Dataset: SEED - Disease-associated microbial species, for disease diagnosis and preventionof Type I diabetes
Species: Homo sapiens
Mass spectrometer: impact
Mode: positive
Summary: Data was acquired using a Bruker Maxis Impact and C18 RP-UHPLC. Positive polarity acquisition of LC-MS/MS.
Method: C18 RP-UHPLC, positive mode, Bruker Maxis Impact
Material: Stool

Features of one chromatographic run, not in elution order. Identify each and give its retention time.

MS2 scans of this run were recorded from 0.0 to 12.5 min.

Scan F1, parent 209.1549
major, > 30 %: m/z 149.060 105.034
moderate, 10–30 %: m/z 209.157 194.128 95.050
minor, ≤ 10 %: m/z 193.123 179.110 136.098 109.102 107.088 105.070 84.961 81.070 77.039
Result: Ion formula C13H21O2+; adduct and structure open. Observed at 5.9 min.
Peaks:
  77.039 = C6H5+
  81.070 = C6H9+
  95.050 = C6H7O+
  105.034 = C7H5O+
  105.070 = C8H9+
  109.102 = C8H13+
  193.123 = C12H17O2+ loss of CH4

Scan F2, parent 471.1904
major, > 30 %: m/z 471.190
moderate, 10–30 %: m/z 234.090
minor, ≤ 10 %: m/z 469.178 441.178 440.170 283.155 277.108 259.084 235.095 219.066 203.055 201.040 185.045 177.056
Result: Likely formula C20H32O11 ([M+Na]+, ion C20H32NaO11+). Observed at 2.8 min.
Structure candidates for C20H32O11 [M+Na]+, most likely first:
  COc1cc(CCCO)cc(OC)c1OC(CO)COC1OC(CO)C(O)C(O)C1O (in silico) 0.16
  COc1cc(OC(CO)COC2OC(CO)C(O)C(O)C2O)c(OC)cc1CCCO 0.08
  something else 0.76
Peaks:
  177.056 = C10H9O3+
  185.045 = C8H9O5+
  219.066 = C12H11O4+
  259.084 = C11H15O7+
  277.108 = C13H18NaO5+
  283.155 = C15H23O5+
  441.178 = C19H30NaO10+ loss of CH2O

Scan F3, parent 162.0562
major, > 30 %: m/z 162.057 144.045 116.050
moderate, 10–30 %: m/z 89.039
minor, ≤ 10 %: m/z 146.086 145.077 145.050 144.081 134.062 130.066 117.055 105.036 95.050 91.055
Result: Likely formula C9H7NO2 ([M+H]+, ion C9H8NO2+). Class: Quinolines and derivatives. Observed at 2.5 min.
Peaks:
  89.039 = C7H5+ loss of C2H3NO2
  91.055 = C7H7+ loss of C2HNO2
  95.050 = C6H7O+ loss of C3HNO
  116.050 = C8H6N+ loss of CH2O2
  134.062 = C8H8NO+ loss of CO
  144.045 = C9H6NO+ loss of H2O
  162.057 = C9H8NO2+ precursor

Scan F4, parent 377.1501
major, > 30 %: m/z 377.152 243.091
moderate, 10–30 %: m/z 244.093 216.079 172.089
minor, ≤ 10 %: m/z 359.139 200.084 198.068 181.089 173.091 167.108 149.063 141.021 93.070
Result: Best structure, with high confidence: Riboflavin, Cc1cc2nc3c(=O)[nH]c(=O)nc-3n(CC(O)C(O)C(O)CO)c2cc1C (C17H20N4O6, [M+H]+). Class: Pteridines and derivatives. Observed at 2.8 min.
Structure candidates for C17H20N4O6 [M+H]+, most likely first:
  Riboflavin, Cc1cc2nc3c(=O)[nH]c(=O)nc-3n(CC(O)C(O)C(O)CO)c2cc1C 0.92
  something else 0.08
Peaks:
  93.070 = C7H9+
  243.091 = C12H11N4O2+ (*n1c2nc(=O)[nH]c(=O)c-2nc2cc(C)c(C)cc21)
  359.139 = C17H19N4O5+ loss of H2O

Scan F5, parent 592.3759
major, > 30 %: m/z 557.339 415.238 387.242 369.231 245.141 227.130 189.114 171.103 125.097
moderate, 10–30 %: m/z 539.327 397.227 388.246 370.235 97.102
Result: Ion formula C29H54NO11+; adduct and structure open. Observed at 5.7 min.
Peaks:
  97.102 = C7H13+
  125.097 = C8H13O+
  171.103 = C9H15O3+
  189.114 = C9H17O4+
  369.231 = C20H33O6+
  387.242 = C20H35O7+
  415.238 = C21H35O8+
  539.327 = C29H47O9+ loss of 2 H2O + NH3
  557.339 = C29H49O10+ loss of H2O + NH3

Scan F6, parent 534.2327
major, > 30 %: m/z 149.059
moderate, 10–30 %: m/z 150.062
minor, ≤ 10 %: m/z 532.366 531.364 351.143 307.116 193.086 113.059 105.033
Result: Likely formula C27H32O10 ([M+NH4]+, ion C27H36NO10+). Class: Benzene and substituted derivatives. Observed at 6.4 min.
Structure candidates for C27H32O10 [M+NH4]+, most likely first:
  O=C(CCCC(=O)OCCOCCOC(=O)c1ccccc1)OCCOCCOC(=O)c1ccccc1 (in silico) 0.17
  CC(CC(=O)OCCOCCOC(=O)c1ccccc1)C(=O)OCCOCCOC(=O)c1ccccc1 (in silico) 0.03
  something else 0.80
Peaks:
  105.033 = C7H5O+
  149.059 = C9H9O2+
  193.086 = C11H13O3+

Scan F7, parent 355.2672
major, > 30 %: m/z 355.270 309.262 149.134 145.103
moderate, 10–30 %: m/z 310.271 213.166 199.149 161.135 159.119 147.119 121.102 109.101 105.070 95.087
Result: Ion formula C24H35O2+; adduct and structure open. May be an in-source fragment. Observed at 5.7 min.
Peaks:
  95.087 = C7H11+
  105.070 = C8H9+
  109.101 = C8H13+
  121.102 = C9H13+
  145.103 = C11H13+
  147.119 = C11H15+
  149.134 = C11H17+
  159.119 = C12H15+
  199.149 = C15H19+
  213.166 = C16H21+
  309.262 = C23H33+ loss of CH2O2

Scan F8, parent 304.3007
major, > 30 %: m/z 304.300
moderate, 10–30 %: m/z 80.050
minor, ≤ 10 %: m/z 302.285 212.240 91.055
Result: Ion formula C21H38N+; adduct and structure open. Class: Pyridines and derivatives. Observed at 12.1 min.
Peaks:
  80.050 = C5H6N+
  91.055 = C7H7+
  212.240 = C14H30N+ loss of C7H8
  304.300 = C21H38N+ precursor

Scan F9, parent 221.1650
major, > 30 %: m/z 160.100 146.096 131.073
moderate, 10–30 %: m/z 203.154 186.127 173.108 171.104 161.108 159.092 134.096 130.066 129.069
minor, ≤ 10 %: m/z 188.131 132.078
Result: Likely formula C13H20N2O ([M+H]+, ion C13H21N2O+). Observed at 2.0 min.
Peaks:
  129.069 = C10H9+ loss of C3H12N2O
  134.096 = C9H12N+ loss of C4H9NO
  146.096 = C10H12N+ loss of C3H9NO
  159.092 = C10H11N2+ loss of C3H10O
  161.108 = C10H13N2+ loss of C3H8O
  173.108 = C11H13N2+ loss of C2H8O
  186.127 = C13H16N+ loss of H2O + NH3
  203.154 = C13H19N2+ loss of H2O

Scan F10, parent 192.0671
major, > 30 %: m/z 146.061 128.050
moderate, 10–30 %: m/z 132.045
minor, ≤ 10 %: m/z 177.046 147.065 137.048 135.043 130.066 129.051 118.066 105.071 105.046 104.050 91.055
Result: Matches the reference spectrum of (2-oxo-2,3-dihydro-1H-indol-3-yl)acetic acid. Formula C10H9NO3, ion [M+H]+, structure O=C(O)CC1C(=O)Nc2ccccc21. Ambiguous: 2-oxo-1,2,3,4-tetrahydroquinoline-4-carboxylic acid (O=C1CC(C(=O)O)c2ccccc2N1) fits too. Observed at 2.6 min.
Peaks:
  91.055 = C7H7+
  104.050 = C7H6N+ loss of C3H4O3
  118.066 = C8H8N+ loss of C2H2O3
  128.050 = C9H6N+ loss of CH2O2 + H2O
  132.045 = C8H6NO+ loss of C2H4O2
  146.061 = C9H8NO+ loss of CH2O2

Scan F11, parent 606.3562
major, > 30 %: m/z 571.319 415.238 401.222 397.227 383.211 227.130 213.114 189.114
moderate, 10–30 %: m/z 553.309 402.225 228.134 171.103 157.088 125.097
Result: Ion formula C29H52NO12+; adduct and structure open. Observed at 5.6 min.
Peaks:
  125.097 = C8H13O+
  157.088 = C8H13O3+
  171.103 = C9H15O3+
  189.114 = C9H17O4+
  213.114 = C11H17O4+
  383.211 = C20H31O7+
  397.227 = C21H33O7+
  401.222 = C20H33O8+
  415.238 = C21H35O8+
  571.319 = C29H47O11+ loss of H2O + NH3

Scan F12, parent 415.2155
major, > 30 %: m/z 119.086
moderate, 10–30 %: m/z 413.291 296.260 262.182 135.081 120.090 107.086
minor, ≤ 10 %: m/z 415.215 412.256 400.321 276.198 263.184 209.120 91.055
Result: Tentative composition C24H31O6+. Observed at 5.7 min.
Peaks:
  91.055 = C7H7+
  107.086 = C8H11+
  119.086 = C9H11+
  135.081 = C9H11O+
  209.120 = C12H17O3+
  415.215 = C24H31O6+ precursor

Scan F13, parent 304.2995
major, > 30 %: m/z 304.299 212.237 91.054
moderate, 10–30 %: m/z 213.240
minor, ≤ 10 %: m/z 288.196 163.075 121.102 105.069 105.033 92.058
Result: [M]+ of C21H38N: Benzododecinium, CCCCCCCCCCCC[N+](C)(C)Cc1ccccc1, or an isomer much like it. Observed at 6.4 min.
Structure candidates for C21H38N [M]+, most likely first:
  Benzododecinium, CCCCCCCCCCCC[N+](C)(C)Cc1ccccc1 0.96
  something else 0.04
Peaks:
  91.054 = C7H7+
  212.237 = C14H30N+ loss of C7H8
  304.299 = C21H38N+ precursor

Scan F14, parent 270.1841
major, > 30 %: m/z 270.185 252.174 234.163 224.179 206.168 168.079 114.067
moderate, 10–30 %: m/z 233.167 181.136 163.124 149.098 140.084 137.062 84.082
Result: Likely formula C13H23N3O3 ([M+H]+, ion C13H24N3O3+). Observed at 2.8 min.
Peaks:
  84.082 = C5H10N+
  114.067 = C4H8N3O+
  149.098 = C10H13O+
  163.124 = C10H15N2+
  181.136 = C10H17N2O+ loss of C3H7NO2
  206.168 = C12H20N3+ loss of CH2O2 + H2O
  234.163 = C13H20N3O+ loss of 2 H2O
  252.174 = C13H22N3O2+ loss of H2O

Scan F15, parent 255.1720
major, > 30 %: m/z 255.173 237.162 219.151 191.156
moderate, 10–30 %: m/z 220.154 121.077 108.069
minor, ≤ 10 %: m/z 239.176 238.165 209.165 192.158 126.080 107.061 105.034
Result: Ion formula C13H23N2O3+; adduct and structure open. Observed at 2.5 min.
Structure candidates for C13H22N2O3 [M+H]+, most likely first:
  O=C(O)CCCCCCCCC(O)c1cnc[nH]1 (in silico) 0.11
  something else 0.89
Peaks:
  105.034 = C7H5O+
  107.061 = C6H7N2+
  121.077 = C7H9N2+
  191.156 = C12H19N2+ loss of CH2O2 + H2O
  209.165 = C12H21N2O+ loss of CH2O2
  219.151 = C13H19N2O+ loss of 2 H2O
  237.162 = C13H21N2O2+ loss of H2O
  255.173 = C13H23N2O3+ precursor

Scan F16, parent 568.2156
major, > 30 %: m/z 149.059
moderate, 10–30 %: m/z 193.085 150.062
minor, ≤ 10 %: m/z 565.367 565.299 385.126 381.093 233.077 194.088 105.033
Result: Likely formula C30H30O10 ([M+NH4]+, ion C30H34NO10+). Observed at 6.6 min.
Structure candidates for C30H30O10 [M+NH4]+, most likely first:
  O=C(OCCOCCOC(=O)c1ccccc1C(=O)OCCOCCOC(=O)c1ccccc1)c1ccccc1 (in silico) 0.19
  something else 0.81
Peaks:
  105.033 = C7H5O+
  149.059 = C9H9O2+
  193.085 = C11H13O3+

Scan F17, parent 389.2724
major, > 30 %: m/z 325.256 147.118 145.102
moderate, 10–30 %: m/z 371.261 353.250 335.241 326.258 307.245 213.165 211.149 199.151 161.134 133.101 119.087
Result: Ion formula C24H37O4+; adduct and structure open. Observed at 5.7 min.
Peaks:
  119.087 = C9H11+
  133.101 = C10H13+
  145.102 = C11H13+
  147.118 = C11H15+
  161.134 = C12H17+
  199.151 = C15H19+
  211.149 = C16H19+
  213.165 = C16H21+
  307.245 = C23H31+ loss of CH6O4
  325.256 = C23H33O+ loss of CH2O2 + H2O
  335.241 = C24H31O+ loss of 3 H2O
  353.250 = C24H33O2+ loss of 2 H2O
  371.261 = C24H35O3+ loss of H2O

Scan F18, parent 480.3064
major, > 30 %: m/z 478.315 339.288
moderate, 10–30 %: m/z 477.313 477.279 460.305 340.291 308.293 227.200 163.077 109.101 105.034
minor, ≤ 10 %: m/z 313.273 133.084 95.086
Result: Level 3: LPE 18:1 | C23H46NO7P | [M+H]+. The chain is known only by its carbons and double bonds. Observed at 6.6 min.
Peaks:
  95.086 = C7H11+
  105.034 = C7H5O+
  109.101 = C8H13+
  163.077 = C10H11O2+
  227.200 = C14H27O2+
  308.293 = C20H38NO+
  313.273 = C19H37O3+
  339.288 = C21H39O3+

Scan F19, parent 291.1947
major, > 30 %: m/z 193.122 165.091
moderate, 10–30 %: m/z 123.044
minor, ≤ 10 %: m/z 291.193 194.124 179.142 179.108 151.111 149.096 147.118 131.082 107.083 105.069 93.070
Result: Ion formula C18H27O3+; adduct and structure open. Observed at 6.4 min.
Peaks:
  93.070 = C7H9+
  105.069 = C8H9+
  123.044 = C7H7O2+
  147.118 = C11H15+
  149.096 = C10H13O+
  165.091 = C10H13O2+
  179.108 = C11H15O2+
  179.142 = C12H19O+
  193.122 = C12H17O2+ loss of C6H10O
  291.193 = C18H27O3+ precursor

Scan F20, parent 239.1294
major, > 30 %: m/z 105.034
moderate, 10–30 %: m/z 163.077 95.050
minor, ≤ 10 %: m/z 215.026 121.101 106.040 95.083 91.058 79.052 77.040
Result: Likely formula C13H18O4 ([M+H]+, ion C13H19O4+). Class: Benzene and substituted derivatives. Observed at 5.9 min.
Peaks:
  77.040 = C6H5+
  79.052 = C6H7+
  95.050 = C6H7O+
  105.034 = C7H5O+
  121.101 = C9H13+
  163.077 = C10H11O2+ loss of C3H8O2

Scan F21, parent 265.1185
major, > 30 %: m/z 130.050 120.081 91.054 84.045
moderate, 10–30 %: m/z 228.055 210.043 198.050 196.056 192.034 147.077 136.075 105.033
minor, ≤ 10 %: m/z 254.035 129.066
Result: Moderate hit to Phenylacetylglutamine, N=C(O)CCC(N=C(O)Cc1ccccc1)C(=O)O; C13H16N2O4 as [M+H]+. The formula is firmer than the structure. Observed at 1.6 min.
Peaks:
  84.045 = C4H6NO+
  91.054 = C7H7+
  129.066 = C5H9N2O2+
  130.050 = C5H8NO3+
  136.075 = C8H10NO+
  147.077 = C5H11N2O3+

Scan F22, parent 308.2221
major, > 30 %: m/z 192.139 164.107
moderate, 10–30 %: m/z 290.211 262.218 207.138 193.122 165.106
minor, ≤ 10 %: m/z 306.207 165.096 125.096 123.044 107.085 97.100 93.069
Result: Ion formula C18H30NO3+; adduct and structure open. Observed at 6.3 min.
Peaks:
  93.069 = C7H9+
  97.100 = C7H13+
  107.085 = C8H11+
  123.044 = C7H7O2+
  125.096 = C8H13O+
  164.107 = C10H14NO+
  192.139 = C12H18NO+
  193.122 = C12H17O2+
  207.138 = C13H19O2+
  262.218 = C17H28NO+ loss of CH2O2
  290.211 = C18H28NO2+ loss of H2O

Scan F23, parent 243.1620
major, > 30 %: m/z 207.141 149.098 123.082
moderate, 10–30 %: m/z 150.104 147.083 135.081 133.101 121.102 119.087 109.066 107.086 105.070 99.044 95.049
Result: Ion formula C13H23O4+; adduct and structure open. May be an in-source fragment. Observed at 2.8 min.
Peaks:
  95.049 = C6H7O+
  99.044 = C5H7O2+
  105.070 = C8H9+
  107.086 = C8H11+
  109.066 = C7H9O+
  119.087 = C9H11+
  121.102 = C9H13+
  123.082 = C8H11O+
  133.101 = C10H13+
  149.098 = C10H13O+ loss of C3H10O3

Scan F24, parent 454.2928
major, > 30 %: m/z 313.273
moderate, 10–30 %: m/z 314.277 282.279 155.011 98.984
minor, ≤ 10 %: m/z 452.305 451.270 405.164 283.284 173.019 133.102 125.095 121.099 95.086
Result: LPE 16:0, C21H44NO7P, [M+H]+; lysophosphatidylethanolamine by its class-specific fragments. Observed at 6.4 min.
Peaks:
  95.086 = C7H11+
  98.984 = H4O4P+
  155.011 = C3H8O5P+
  282.279 = C18H36NO+
  313.273 = C19H37O3+

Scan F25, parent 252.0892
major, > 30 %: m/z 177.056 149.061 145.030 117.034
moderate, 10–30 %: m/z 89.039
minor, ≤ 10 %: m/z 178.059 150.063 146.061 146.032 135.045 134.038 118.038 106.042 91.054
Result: Ion formula C12H14NO5+; adduct and structure open. Observed at 2.7 min.
Peaks:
  89.039 = C7H5+
  117.034 = C8H5O+
  145.030 = C9H5O2+
  149.061 = C9H9O2+
  177.056 = C10H9O3+ loss of C2H5NO2

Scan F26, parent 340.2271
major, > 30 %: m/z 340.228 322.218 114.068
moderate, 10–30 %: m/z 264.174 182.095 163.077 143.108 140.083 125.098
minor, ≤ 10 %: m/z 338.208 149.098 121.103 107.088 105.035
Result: Formula C22H29NO2 ([M+H]+), rings plus double bonds: 9. No structure assigned. Observed at 2.9 min.
Peaks:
  105.035 = C7H5O+
  121.103 = C9H13+
  125.098 = C8H13O+
  143.108 = C8H15O2+
  149.098 = C10H13O+
  163.077 = C10H11O2+
  182.095 = C13H12N+
  264.174 = C19H22N+ loss of C3H8O2
  322.218 = C22H28NO+ loss of H2O
  340.228 = C22H30NO2+ precursor

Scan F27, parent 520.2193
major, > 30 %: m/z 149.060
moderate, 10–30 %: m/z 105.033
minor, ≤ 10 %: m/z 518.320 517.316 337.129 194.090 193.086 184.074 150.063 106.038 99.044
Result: Likely formula C26H30O10 ([M+NH4]+, ion C26H34NO10+). Observed at 6.1 min.
Structure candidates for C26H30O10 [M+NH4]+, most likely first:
  O=C(CCC(=O)OCCOCCOC(=O)c1ccccc1)OCCOCCOC(=O)c1ccccc1 (in silico) 0.23
  something else 0.77
Peaks:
  105.033 = C7H5O+
  149.060 = C9H9O2+
  193.086 = C11H13O3+
  337.129 = C17H21O7+
